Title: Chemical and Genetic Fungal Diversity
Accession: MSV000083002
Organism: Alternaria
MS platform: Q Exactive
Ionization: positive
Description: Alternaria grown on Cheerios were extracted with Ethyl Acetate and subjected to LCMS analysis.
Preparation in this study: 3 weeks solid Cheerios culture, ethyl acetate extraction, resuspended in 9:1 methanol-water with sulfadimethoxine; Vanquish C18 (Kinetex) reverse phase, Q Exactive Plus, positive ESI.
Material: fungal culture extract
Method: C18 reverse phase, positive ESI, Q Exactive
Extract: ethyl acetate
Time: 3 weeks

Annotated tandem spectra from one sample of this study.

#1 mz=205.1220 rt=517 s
85.0283|303 (C4H5O2+)
105.0697|422 (C8H9+)
117.0696|309 (C9H9+ (loss of C4H8O2))
131.0854|322 (C10H11+ (loss of C3H6O2))
145.1009|999 (C11H13+ (loss of C2H4O2))
159.1165|402 (C12H15+ (loss of CH2O2))
163.0749|338 (C10H11O2+ (loss of C3H6))
165.0907|322 (C10H13O2+ (loss of C3H4))
187.1114|545 (C13H15O+ (loss of H2O))
205.1219|865 (C13H17O2+ precursor)
Result: Composition C13H17O2+; not identified further. Estimated probability 1.00.

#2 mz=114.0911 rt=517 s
67.0291|18
69.0335|114 (C4H5O+ (loss of C2H7N))
69.0699|52 (C5H9+ (loss of CH3NO))
70.0368|14
70.0652|12 (C4H8N+ (loss of C2H4O))
72.0807|32 (C4H10N+ (loss of C2H2O))
79.0542|34 (C6H7+ (loss of H2O + NH3))
96.0806|40 (C6H10N+ (loss of H2O))
97.0647|18 (C6H9O+ (loss of NH3))
114.0912|999 (C6H12NO+ precursor)
Result: Composition C6H12NO+; not identified further. Estimated probability 1.00.

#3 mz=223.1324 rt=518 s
93.0697|121 (C7H9+)
123.0802|152 (C8H11O+)
141.0544|787 (C7H9O3+ (loss of C6H10))
155.9744|227
165.0907|138 (C10H13O2+ (loss of C3H6O))
177.1270|122 (C12H17O+ (loss of CH2O2))
177.9560|192
181.0855|252 (C10H13O3+ (loss of C3H6))
183.1013|999 (C10H15O3+ (loss of C3H4))
200.9720|448
Result: Composition C13H19O3+; not identified further. Estimated probability 0.99.

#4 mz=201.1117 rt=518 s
93.0697|185 (C7H9+)
109.1010|159 (C8H13+ (loss of C2H4O4))
119.0853|218 (C9H11+ (loss of CH6O4))
137.0959|233 (C9H13O+ (loss of CH2O2 + H2O))
147.0801|246 (C10H11O+ (loss of 3 H2O))
154.0941|187
158.0526|174
165.0907|999 (C10H13O2+ (loss of 2 H2O))
183.1015|543 (C10H15O3+ (loss of H2O))
201.1121|434 (C10H17O4+ precursor)
Result: Composition C10H17O4+; not identified further. Estimated probability 1.00.

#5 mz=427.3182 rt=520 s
69.0699|999 (C5H9+)
81.0697|214 (C6H9+)
83.0854|299 (C6H11+)
95.0854|216 (C7H11+)
161.1322|279 (C12H17+)
214.1069|347
267.1737|381 (C19H23O+)
349.2514|326 (C25H33O+ (loss of C3H10O2))
367.2621|374 (C25H35O2+ (loss of C3H8O))
427.3212|374 (C28H43O3+ precursor)
Result: Composition C28H43O3+; not identified further. Estimated probability 1.00.
Ranked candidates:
  5,8-Epidioxyergosta-6,9(11),22-trien-3-ol, CC(C)C(C)C=CC(C)C1CCC2C34C=CC5(CC(O)CCC5(C)C3=CCC12C)OO4 as [M+H]+, p=0.07
  3beta,5alpha,9alpha-trihydroxyergosta-7,22-dien-6-one, CC(C)C(C)C=CC(C)C1CCC2C3=CC(=O)C4(O)CC(O)CCC4(C)C3(O)CCC21C as [M+H-H2O]+, p=0.04
  none of these, p=0.89
